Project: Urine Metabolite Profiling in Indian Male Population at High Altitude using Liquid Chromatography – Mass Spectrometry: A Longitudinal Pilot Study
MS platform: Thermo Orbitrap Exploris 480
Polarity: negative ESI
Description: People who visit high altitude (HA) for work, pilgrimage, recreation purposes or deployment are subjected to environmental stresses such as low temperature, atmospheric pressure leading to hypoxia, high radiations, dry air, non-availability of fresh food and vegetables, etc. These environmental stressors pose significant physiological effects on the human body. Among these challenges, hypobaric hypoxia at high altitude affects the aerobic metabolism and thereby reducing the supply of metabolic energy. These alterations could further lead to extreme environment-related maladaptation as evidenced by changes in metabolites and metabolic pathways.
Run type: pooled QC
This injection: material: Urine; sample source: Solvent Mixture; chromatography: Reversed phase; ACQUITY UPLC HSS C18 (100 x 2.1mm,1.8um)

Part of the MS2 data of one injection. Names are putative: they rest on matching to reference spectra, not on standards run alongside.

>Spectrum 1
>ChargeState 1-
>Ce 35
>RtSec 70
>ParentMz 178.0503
56.0140 34,
59.0136 46 <C2H3O2- loss of C7H5NO>,
77.0392 26,
132.0451 28,
134.0608 999 <C8H8NO- loss of CO2>,
135.0640 78,
178.0505 479 <precursor>
Result: Ion formula C9H8NO3-; adduct and structure open.

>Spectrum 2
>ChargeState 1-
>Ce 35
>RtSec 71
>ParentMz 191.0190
57.0345 49 <C3H5O- loss of C3H2O6>,
85.0292 329 <C4H5O2- loss of C2H2O5>,
87.0085 494 <C3H3O3- loss of C3H4O4>,
111.0085 999 <C5H3O3- loss of CH4O4>,
112.0118 45,
129.0191 90 <C5H5O4- loss of CH2O3>,
191.0190 97 <precursor>
Result: [M-H]-, C6H8O7, O=C(O)C(O)(CC(=O)O)CC(=O)O, Citric acid [level 2]

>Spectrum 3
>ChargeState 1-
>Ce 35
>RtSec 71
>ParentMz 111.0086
41.9985 71,
60.9413 56,
67.0187 630 <C4H3O- loss of CO2>,
77.8989 56,
111.0085 999 <precursor>
Result: Ion formula C5H3O3-; adduct and structure open. May be an in-source fragment.

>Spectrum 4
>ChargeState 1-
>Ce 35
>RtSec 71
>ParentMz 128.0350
41.0033 7 <C2HO- loss of C3H5NO2>,
57.0343 5 <C3H5O- loss of C2HNO2>,
82.0295 7 <C4H4NO- loss of CH2O2>,
84.0452 13 <C4H6NO- loss of CO2>,
85.0292 98 <C4H5O2- loss of HNCO>,
101.0241 17 <C4H5O3- loss of HCN>,
128.0351 999 <precursor>
Result: Ion formula C5H6NO3-; adduct and structure open. May be an in-source fragment.

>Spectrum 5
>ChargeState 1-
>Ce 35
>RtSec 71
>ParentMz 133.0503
43.0189 151 <C2H3O- loss of C3H6O3>,
56.9980 52 <C2HO2- loss of C3H8O2>,
57.0344 106 <C3H5O- loss of C2H4O3>,
59.0137 126 <C2H3O2- loss of C3H6O2>,
69.0343 51 <C4H5O- loss of CH2O2 + H2O>,
71.0136 57 <C3H3O2- loss of C2H6O2>,
75.0085 220 <C2H3O3- loss of C3H6O>,
87.0449 95 <C4H7O2- loss of CH2O2>,
115.0398 56 <C5H7O3- loss of H2O>,
133.0504 999 <precursor>
Result: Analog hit: Mevalonate | CC(O)(CCO)CC(=O)O | [M-H]- | delta -14.0157 | -CH2. Formula C5H10O4, [M-H]-. Treat the relationship as a lead only.

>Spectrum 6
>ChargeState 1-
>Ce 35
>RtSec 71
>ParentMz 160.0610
59.0136 38,
72.0453 233 <C3H6NO- loss of C3H4O3>,
74.0245 999 <C2H4NO2- glycinate>,
87.0085 23,
98.0244 125 <C4H4NO2- loss of C2H6O2>,
98.0609 32,
116.0350 438 <C4H6NO3- loss of C2H4O>,
142.0506 33,
160.0611 89 <precursor>
Result: C6H11NO4, [M-H]-, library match (level 2). SMILES CC(=O)NC(C(=O)O)C(C)O

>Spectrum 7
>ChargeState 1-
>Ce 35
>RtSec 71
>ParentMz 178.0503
56.0140 43 <C2H2NO- loss of C7H6O2>,
59.0137 38,
77.0395 21,
89.0241 22,
90.9855 21,
132.0452 22,
134.0608 999 <C8H8NO- loss of CO2>,
135.0642 77,
178.0504 492 <precursor>
Result: Ion formula C9H8NO3-; adduct and structure open.

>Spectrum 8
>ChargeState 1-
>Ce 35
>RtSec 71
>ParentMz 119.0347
43.0189 56 <C2H3O- loss of C2H4O3>,
44.9981 33 <CHO2- loss of C3H6O2>,
56.9980 97 <C2HO2- loss of C2H6O2>,
57.0345 21 <C3H5O- loss of CH2O3>,
59.0137 276 <C2H3O2- loss of C2H4O2>,
72.9929 55 <C2HO3- loss of C2H6O>,
73.0293 71 <C3H5O2- loss of CH2O2>,
75.0085 508 <C2H3O3- loss of C2H4O>,
101.0241 31 <C4H5O3- loss of H2O>,
119.0347 999 <precursor>
Result: Ion formula C4H7O4-; adduct and structure open.

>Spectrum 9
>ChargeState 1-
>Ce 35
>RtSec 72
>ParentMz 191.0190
57.0344 59 <C3H5O- loss of C3H2O6>,
85.0292 287 <C4H5O2- loss of C2H2O5>,
87.0085 431 <C3H3O3- loss of C3H4O4>,
111.0085 999 <C5H3O3- loss of CH4O4>,
112.0117 42,
129.0190 66 <C5H5O4- loss of CH2O3>,
191.0191 97 <precursor>
Result: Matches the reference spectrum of Citric acid. Formula C6H8O7, ion [M-H]-, structure O=C(O)CC(O)(CC(=O)O)C(=O)O. Compound class: Carboxylic acids and derivatives.

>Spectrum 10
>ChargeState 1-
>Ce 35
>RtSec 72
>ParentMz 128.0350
57.0344 7 <C3H5O- loss of C2HNO2>,
82.0296 9 <C4H4NO- loss of CH2O2>,
84.0452 11 <C4H6NO- loss of CO2>,
85.0292 87 <C4H5O2- loss of HNCO>,
99.0086 5 <C4H3O3- loss of CH3N>,
101.0240 17 <C4H5O3- loss of HCN>,
128.0350 999 <precursor>
Result: Ion formula C5H6NO3-; adduct and structure open. May be an in-source fragment.

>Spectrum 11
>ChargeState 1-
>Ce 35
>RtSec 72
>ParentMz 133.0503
43.0189 134 <C2H3O- loss of C3H6O3>,
56.9980 55 <C2HO2- loss of C3H8O2>,
57.0344 116 <C3H5O- loss of C2H4O3>,
59.0137 104 <C2H3O2- loss of C3H6O2>,
69.0344 50 <C4H5O- loss of CH2O2 + H2O>,
71.0136 67 <C3H3O2- loss of C2H6O2>,
75.0085 236 <C2H3O3- loss of C3H6O>,
87.0448 113 <C4H7O2- loss of CH2O2>,
115.0398 67 <C5H7O3- loss of H2O>,
133.0503 999 <precursor>
Result: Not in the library, but it fragments like Mevalonate (CC(O)(CCO)CC(=O)O) offset by -14.0157 = -CH2. Formula C5H10O4, [M-H]-. The scaffold is a hypothesis.

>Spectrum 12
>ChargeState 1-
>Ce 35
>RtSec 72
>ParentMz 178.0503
56.0141 34,
59.0137 43 <C2H3O2- loss of C7H5NO>,
71.0136 25,
89.0242 20,
90.9856 29,
99.0084 123 <C4H3O3- loss of C5H5N>,
132.0454 29,
134.0608 999 <C8H8NO- loss of CO2>,
135.0643 45,
178.0504 413 <precursor>
Result: Ion formula C9H8NO3-; adduct and structure open.
